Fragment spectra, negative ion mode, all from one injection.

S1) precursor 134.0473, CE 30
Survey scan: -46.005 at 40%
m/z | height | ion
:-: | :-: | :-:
41.9984 | 0.018 | 
65.0145 | 0.016 | C3HN2- (C2H3N3 lost)
66.0097 | 0.088 | 
73.8995 | 0.006 | 
87.0450 | 0.009 | 
91.0299 | 0.011 | 
92.0251 | 0.018 | C4H2N3- (CH2N2 lost)
93.0208 | 0.038 | 
99.9258 | 0.009 | 
107.0243 | 0.019 | 
107.0363 | 0.035 | C4H3N4- (HCN lost)
108.0317 | 0.039 | 
134.0473 | 1.000 | C5H4N5- precursor
Identity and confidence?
Ion formula C5H4N5-; adduct and structure open. It comes off at 3.2 min.

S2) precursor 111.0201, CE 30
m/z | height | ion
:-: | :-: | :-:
41.0146 | 0.060 | 
41.9986 | 0.398 | CNO- (C3H3NO lost)
65.9985 | 0.025 | C3NO- (CH3NO lost)
66.0349 | 0.030 | 
67.0190 | 0.020 | 
67.0302 | 0.116 | C3H3N2- (CO2 lost)
68.0143 | 0.041 | C3H2NO- (HNCO lost)
68.0254 | 0.205 | 
69.0094 | 0.020 | C2HN2O- (C2H2O lost)
82.0300 | 0.026 | 
83.0137 | 0.021 | 
84.0090 | 0.012 | 
103.0245 | 0.011 | 
111.0200 | 1.000 | C4H3N2O2- precursor
Identity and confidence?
Ion C4H3N2O2-, likely [M-H]- of C4H4N2O2; structure open. It comes off at 3.3 min.
Ranked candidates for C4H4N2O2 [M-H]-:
- Uracil, O=c1cc[nH]c(=O)[nH]1 (0.10)
- 4-hydroxy-1H-pyrimidin-6-one, O=c1cc(O)nc[nH]1 (0.10)
- none of these (0.80)

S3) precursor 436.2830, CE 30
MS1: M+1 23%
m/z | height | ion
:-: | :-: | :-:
78.9591 | 0.203 | O3P-
123.9489 | 0.031 | 
140.0119 | 0.262 | C2H7NO4P-
142.9729 | 0.038 | 
195.9773 | 0.026 | 
196.0382 | 0.562 | C5H11NO5P-
197.0421 | 0.031 | 
202.0788 | 1.000 | 
202.1023 | 0.055 | 
203.0859 | 0.449 | 
239.2380 | 0.240 | C16H31O-
245.8729 | 0.028 | 
375.2301 | 0.071 | C19H36O5P- (C2H7NO lost)
436.2831 | 0.779 | C21H43NO6P- precursor
Identity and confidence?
Ion formula C21H43NO6P-; adduct and structure open. It comes off at 3.3 min.

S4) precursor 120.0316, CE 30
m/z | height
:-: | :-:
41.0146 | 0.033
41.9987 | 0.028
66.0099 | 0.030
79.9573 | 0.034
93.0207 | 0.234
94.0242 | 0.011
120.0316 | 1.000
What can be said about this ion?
Ion formula C4H2N5-; adduct and structure open. It comes off at 3.2 min.

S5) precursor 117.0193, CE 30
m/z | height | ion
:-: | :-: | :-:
41.9987 | 0.015 | 
55.0191 | 0.012 | 
59.0138 | 0.020 | 
71.0140 | 0.013 | 
71.0503 | 0.011 | 
72.0455 | 0.057 | 
73.0295 | 1.000 | C3H5O2- (CO2 lost)
74.0249 | 0.070 | 
74.0329 | 0.020 | 
88.0407 | 0.010 | 
90.0098 | 0.037 | 
98.0248 | 0.080 | 
99.0089 | 0.100 | C4H3O3- (H2O lost)
99.9263 | 0.011 | 
117.0197 | 0.538 | C4H5O4- precursor
Best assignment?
Ion formula C4H5O4-; adduct and structure open. It comes off at 3.1 min.

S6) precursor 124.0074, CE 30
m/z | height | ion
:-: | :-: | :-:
41.9985 | 0.136 | CNO- (CH6O2S lost)
56.9658 | 0.125 | 
70.9461 | 0.358 | 
79.9574 | 0.886 | 
94.9808 | 1.000 | CH3O3S- (CH3N lost)
124.0068 | 0.163 | C2H6NO3S- precursor
Best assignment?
Ion C2H6NO3S-, likely [M-H]- of C2H7NO3S; structure open. It comes off at 3.3 min.
Ranked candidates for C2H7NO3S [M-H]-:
- Taurine, NCCS(=O)(=O)O (0.30)
- none of these (0.70)

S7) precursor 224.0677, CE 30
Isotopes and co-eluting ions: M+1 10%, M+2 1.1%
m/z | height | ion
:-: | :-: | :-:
66.0350 | 0.129 | C4H4N-
74.0247 | 0.160 | C2H4NO2-
96.0455 | 0.102 | C5H6NO-
97.0407 | 0.168 | C4H5N2O-
98.0247 | 0.082 | C4H4NO2-
99.0564 | 0.262 | C4H7N2O-
113.0357 | 1.000 | C4H5N2O2-
125.0358 | 0.037 | 
125.9002 | 0.033 | 
126.0202 | 0.041 | C5H4NO3- (C4H6N2O lost)
127.0514 | 0.059 | C5H7N2O2- (C4H3NO2 lost)
135.0572 | 0.036 | 
137.0353 | 0.061 | C6H5N2O2- (C3H5NO2 lost)
137.0720 | 0.289 | C7H9N2O- (C2HNO3 lost)
143.0463 | 0.174 | C5H7N2O3- (C4H3NO lost)
149.0357 | 0.085 | C7H5N2O2- (C2H5NO2 lost)
151.0514 | 0.048 | C7H7N2O2- (C2H3NO2 lost)
153.0667 | 0.252 | C7H9N2O2- (C2HNO2 lost)
162.0671 | 0.166 | C8H8N3O- (CH2O3 lost)
180.0780 | 0.267 | C8H10N3O2- (CO2 lost)
202.0788 | 0.457 | 
203.0862 | 0.226 | 
What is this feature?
Ion C9H10N3O4-, likely [M-H]- of C9H11N3O4; structure open. Likely class: Carboxylic acids and derivatives. It comes off at 3.2 min.

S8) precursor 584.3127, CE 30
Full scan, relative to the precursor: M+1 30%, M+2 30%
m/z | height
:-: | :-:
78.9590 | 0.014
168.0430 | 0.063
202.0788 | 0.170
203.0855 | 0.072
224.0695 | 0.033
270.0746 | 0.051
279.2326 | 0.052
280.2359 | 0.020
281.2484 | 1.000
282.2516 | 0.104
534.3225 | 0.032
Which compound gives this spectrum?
No annotation. It comes off at 3.3 min.

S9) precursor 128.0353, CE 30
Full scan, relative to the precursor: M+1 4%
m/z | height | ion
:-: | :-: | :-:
41.9985 | 0.012 | CNO- (C4H6O2 lost)
57.0345 | 0.020 | C3H5O- (C2HNO2 lost)
72.9430 | 0.006 | 
79.9573 | 0.015 | 
82.0295 | 0.009 | C4H4NO- (CH2O2 lost)
84.0454 | 0.015 | C4H6NO- (CO2 lost)
85.0294 | 0.026 | C4H5O2- (HNCO lost)
86.0249 | 0.006 | C3H4NO2- (C2H2O lost)
101.0242 | 0.009 | C4H5O3- (HCN lost)
128.0352 | 1.000 | C5H6NO3- precursor
Which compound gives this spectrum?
Ion formula C5H6NO3-; adduct and structure open. It comes off at 3.3 min.

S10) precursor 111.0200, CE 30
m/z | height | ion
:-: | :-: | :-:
41.0146 | 0.054 | 
41.9986 | 0.386 | CNO- (C3H3NO lost)
65.9984 | 0.024 | C3NO- (CH3NO lost)
66.0349 | 0.036 | 
67.0300 | 0.082 | C3H3N2- (CO2 lost)
68.0142 | 0.041 | C3H2NO- (HNCO lost)
68.0254 | 0.163 | 
69.0095 | 0.020 | C2HN2O- (C2H2O lost)
72.9431 | 0.013 | 
79.9572 | 0.019 | 
82.0294 | 0.013 | 
83.0138 | 0.017 | 
84.0202 | 0.013 | 
84.0460 | 0.010 | 
111.0200 | 1.000 | C4H3N2O2- precursor
Identity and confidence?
Ion formula C4H3N2O2-; adduct and structure open. It comes off at 3.3 min.

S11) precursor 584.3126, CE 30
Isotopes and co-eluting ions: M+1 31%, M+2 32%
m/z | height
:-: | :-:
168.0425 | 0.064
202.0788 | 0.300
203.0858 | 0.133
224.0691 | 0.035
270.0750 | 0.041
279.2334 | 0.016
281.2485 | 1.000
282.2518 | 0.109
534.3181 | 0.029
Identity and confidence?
No annotation. It comes off at 3.2 min.

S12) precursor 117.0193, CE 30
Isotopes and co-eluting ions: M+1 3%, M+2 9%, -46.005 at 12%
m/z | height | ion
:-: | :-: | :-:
41.9986 | 0.014 | 
72.0455 | 0.049 | 
73.0295 | 1.000 | C3H5O2- (CO2 lost)
74.0248 | 0.057 | 
74.0326 | 0.019 | 
90.0097 | 0.017 | 
98.0248 | 0.065 | 
99.0088 | 0.102 | C4H3O3- (H2O lost)
117.0196 | 0.480 | C4H5O4- precursor
Which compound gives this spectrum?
Ion formula C4H5O4-; adduct and structure open. It comes off at 3.3 min.

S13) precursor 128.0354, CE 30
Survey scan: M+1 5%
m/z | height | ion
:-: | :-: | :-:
41.9985 | 0.011 | CNO- (C4H6O2 lost)
57.0346 | 0.012 | C3H5O- (C2HNO2 lost)
82.0299 | 0.010 | C4H4NO- (CH2O2 lost)
84.0454 | 0.016 | C4H6NO- (CO2 lost)
85.0296 | 0.025 | C4H5O2- (HNCO lost)
101.0251 | 0.007 | C4H5O3- (HCN lost)
128.0354 | 1.000 | C5H6NO3- precursor
Which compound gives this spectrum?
Ion formula C5H6NO3-; adduct and structure open. It comes off at 3.4 min.

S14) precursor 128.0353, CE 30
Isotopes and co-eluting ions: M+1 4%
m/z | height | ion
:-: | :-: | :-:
41.9985 | 0.015 | CNO- (C4H6O2 lost)
57.0345 | 0.044 | C3H5O- (C2HNO2 lost)
72.9431 | 0.007 | 
73.0406 | 0.012 | 
82.0298 | 0.009 | C4H4NO- (CH2O2 lost)
84.0453 | 0.016 | C4H6NO- (CO2 lost)
85.0294 | 0.028 | C4H5O2- (HNCO lost)
86.0246 | 0.005 | C3H4NO2- (C2H2O lost)
87.0086 | 0.006 | C3H3O3- (C2H3N lost)
99.9942 | 0.006 | 
101.0247 | 0.006 | C4H5O3- (HCN lost)
101.0357 | 0.021 | 
128.0352 | 1.000 | C5H6NO3- precursor
What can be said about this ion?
Ion formula C5H6NO3-; adduct and structure open. It comes off at 3.2 min.

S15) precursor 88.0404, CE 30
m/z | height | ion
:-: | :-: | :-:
41.0033 | 0.291 | C2HO- (CH5NO lost)
41.9985 | 0.435 | CNO- (C2H6O lost)
43.0189 | 0.954 | C2H3O- (CH3NO lost)
44.0142 | 1.000 | CH2NO- (C2H4O lost)
59.0138 | 0.132 | C2H3O2- (CH3N lost)
60.0092 | 0.099 | CH2NO2- (C2H4 lost)
61.9039 | 0.060 | 
70.9460 | 0.372 | 
71.0140 | 0.076 | C3H3O2- (NH3 lost)
80.9035 | 0.072 | 
88.0403 | 0.726 | C3H6NO2- precursor
Best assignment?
Ion formula C3H6NO2-; adduct and structure open. It comes off at 3.3 min.

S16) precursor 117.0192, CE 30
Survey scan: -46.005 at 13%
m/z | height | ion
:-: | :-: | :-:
41.9985 | 0.014 | 
59.0139 | 0.013 | 
72.0455 | 0.054 | 
73.0295 | 1.000 | C3H5O2- (CO2 lost)
74.0248 | 0.072 | 
74.0327 | 0.022 | 
90.0096 | 0.021 | 
98.0247 | 0.082 | 
99.0087 | 0.104 | C4H3O3- (H2O lost)
117.0195 | 0.514 | C4H5O4- precursor
Best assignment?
Ion formula C4H5O4-; adduct and structure open. It comes off at 3.2 min.

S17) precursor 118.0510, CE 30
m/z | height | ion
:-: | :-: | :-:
43.9386 | 0.018 | 
44.9982 | 0.022 | 
59.0138 | 0.134 | C2H3O2- (C2H5NO lost)
65.0145 | 0.024 | 
66.0099 | 0.047 | 
71.0139 | 0.030 | 
73.0294 | 1.000 | C3H5O2- (CH3NO lost)
74.0248 | 0.101 | C2H4NO2- (C2H4O lost)
74.0331 | 0.062 | 
76.9699 | 0.047 | 
90.0098 | 0.069 | 
99.0084 | 0.094 | 
101.0247 | 0.024 | 
118.0511 | 0.040 | C4H8NO3- precursor
Identity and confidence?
Ion formula C4H8NO3-; adduct and structure open. It comes off at 3.4 min.

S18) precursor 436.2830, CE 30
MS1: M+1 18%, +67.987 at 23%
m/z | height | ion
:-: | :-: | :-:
70.9461 | 0.009 | 
78.9590 | 0.184 | O3P-
122.0017 | 0.006 | 
123.9494 | 0.007 | 
125.9463 | 0.007 | 
140.0118 | 0.300 | C2H7NO4P-
140.9760 | 0.018 | 
142.9726 | 0.022 | 
152.9957 | 0.030 | C3H6O5P-
193.9786 | 0.009 | 
195.9766 | 0.015 | 
196.0379 | 0.626 | C5H11NO5P-
197.0418 | 0.016 | 
202.0549 | 0.007 | 
202.0788 | 0.103 | 
203.0860 | 0.042 | 
239.2379 | 0.251 | C16H31O-
240.2409 | 0.022 | 
375.2299 | 0.096 | C19H36O5P- (C2H7NO lost)
376.2329 | 0.011 | 
393.2380 | 0.011 | 
436.2828 | 1.000 | C21H43NO6P- precursor
What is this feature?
Ion formula C21H43NO6P-; adduct and structure open. Likely class: Glycerophospholipids. It comes off at 3.2 min.

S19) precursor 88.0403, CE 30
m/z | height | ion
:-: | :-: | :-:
41.0033 | 0.218 | C2HO- (CH5NO lost)
41.9986 | 0.637 | CNO- (C2H6O lost)
43.0189 | 0.909 | C2H3O- (CH3NO lost)
44.0142 | 1.000 | CH2NO- (C2H4O lost)
44.9981 | 0.128 | CHO2- (C2H5N lost)
51.9716 | 0.058 | 
60.0092 | 0.091 | CH2NO2- (C2H4 lost)
70.9462 | 0.385 | 
71.0139 | 0.077 | C3H3O2- (NH3 lost)
88.0404 | 0.746 | C3H6NO2- precursor
Annotation?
Ion formula C3H6NO2-; adduct and structure open. It comes off at 3.4 min.

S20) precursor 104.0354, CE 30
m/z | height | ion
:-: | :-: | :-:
59.0140 | 0.281 | C2H3O2- (CH3NO lost)
74.0247 | 1.000 | C2H4NO2- (CH2O lost)
75.0086 | 0.206 | C2H3O3- (CH3N lost)
76.0068 | 0.265 | 
82.0332 | 0.177 | 
104.0355 | 0.457 | C3H6NO3- precursor
Which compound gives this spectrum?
Ion C3H6NO3-, likely [M-H]- of C3H7NO3; structure open. It comes off at 3.2 min.
Ranked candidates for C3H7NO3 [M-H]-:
- SERINE, NC(CO)C(=O)O (0.22)
- N,2-dihydroxy-N-methylacetamide, CN(O)C(=O)CO (in silico) (0.10)
- 3-(hydroxyamino)propanoic acid, O=C(O)CCNO (0.03)
- none of these (0.65)

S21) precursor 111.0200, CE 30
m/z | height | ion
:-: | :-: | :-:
41.0145 | 0.042 | 
41.9986 | 0.405 | CNO- (C3H3NO lost)
55.0188 | 0.010 | 
65.9986 | 0.024 | C3NO- (CH3NO lost)
66.0350 | 0.022 | 
67.0303 | 0.059 | C3H3N2- (CO2 lost)
68.0142 | 0.056 | C3H2NO- (HNCO lost)
68.0255 | 0.237 | 
69.0094 | 0.019 | C2HN2O- (C2H2O lost)
72.9433 | 0.011 | 
74.9402 | 0.010 | 
82.0299 | 0.020 | 
83.0138 | 0.018 | 
83.0250 | 0.013 | 
84.0093 | 0.011 | 
84.0206 | 0.027 | 
111.0201 | 1.000 | C4H3N2O2- precursor
What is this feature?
Ion C4H3N2O2-, likely [M-H]- of C4H4N2O2; structure open. It comes off at 3.2 min.
Ranked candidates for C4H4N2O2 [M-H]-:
- Uracil, O=c1cc[nH]c(=O)[nH]1 (0.19)
- 4-hydroxy-1H-pyrimidin-6-one, O=c1cc(O)nc[nH]1 (0.11)
- none of these (0.70)

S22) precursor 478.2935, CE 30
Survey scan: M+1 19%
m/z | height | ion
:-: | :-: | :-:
72.8786 | 0.013 | 
92.0132 | 0.014 | 
140.0123 | 0.029 | 
196.0384 | 0.054 | C5H11NO5P-
201.0703 | 0.028 | 
202.0553 | 0.027 | 
202.0788 | 0.416 | 
203.0860 | 0.194 | 
253.2165 | 0.110 | C16H29O2-
254.2204 | 0.015 | 
281.2164 | 0.016 | 
281.2485 | 1.000 | C18H33O2-
282.2517 | 0.147 | 
Which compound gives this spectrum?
Lipid: LPE 18:1 (C23H46NO7P, [M-H]-). Double-bond position and branching are not determined. It comes off at 3.3 min.

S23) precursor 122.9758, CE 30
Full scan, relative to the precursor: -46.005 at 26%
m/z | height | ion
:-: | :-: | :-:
41.9984 | 0.010 | 
44.9981 | 0.016 | 
59.0137 | 0.017 | 
64.9702 | 0.019 | HO2S- (C2H2O2 lost)
70.9461 | 0.021 | 
79.9573 | 0.302 | 
94.9809 | 0.430 | CH3O3S- (CO lost)
95.0258 | 0.010 | 
122.9758 | 1.000 | C2H3O4S- precursor
Annotation?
Ion formula C2H3O4S-; adduct and structure open. Likely class: Organic sulfonic acids and derivatives. It comes off at 3.2 min.

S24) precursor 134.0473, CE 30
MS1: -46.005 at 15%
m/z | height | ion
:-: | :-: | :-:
41.9986 | 0.007 | 
65.0143 | 0.011 | C3HN2- (C2H3N3 lost)
66.0098 | 0.110 | 
75.0086 | 0.010 | 
80.9650 | 0.006 | 
87.0452 | 0.011 | 
92.0255 | 0.011 | C4H2N3- (CH2N2 lost)
93.0207 | 0.056 | 
99.9260 | 0.013 | 
107.0241 | 0.022 | 
107.0359 | 0.045 | C4H3N4- (HCN lost)
108.0316 | 0.049 | 
115.0038 | 0.005 | 
134.0473 | 1.000 | C5H4N5- precursor
Best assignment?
Ion formula C5H4N5-; adduct and structure open. It comes off at 3.3 min.

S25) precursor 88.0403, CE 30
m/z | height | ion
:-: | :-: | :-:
41.0032 | 0.289 | C2HO- (CH5NO lost)
41.9986 | 0.348 | CNO- (C2H6O lost)
43.0189 | 1.000 | C2H3O- (CH3NO lost)
44.0142 | 0.513 | CH2NO- (C2H4O lost)
59.0137 | 0.188 | C2H3O2- (CH3N lost)
70.9461 | 0.341 | 
71.0136 | 0.052 | C3H3O2- (NH3 lost)
77.0190 | 0.062 | 
88.0402 | 0.435 | C3H6NO2- precursor
Best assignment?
Ion formula C3H6NO2-; adduct and structure open. It comes off at 3.2 min.

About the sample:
Acquired on: Thermo Orbitrap Exploris 120
Run type: pooled QC
Run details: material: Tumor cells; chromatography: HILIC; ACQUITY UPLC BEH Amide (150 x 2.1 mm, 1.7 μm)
Data set: Comparative Untargeted Metabolomics of TIGAR-Knockout and Control HT29 CL.16E Cells
Accession: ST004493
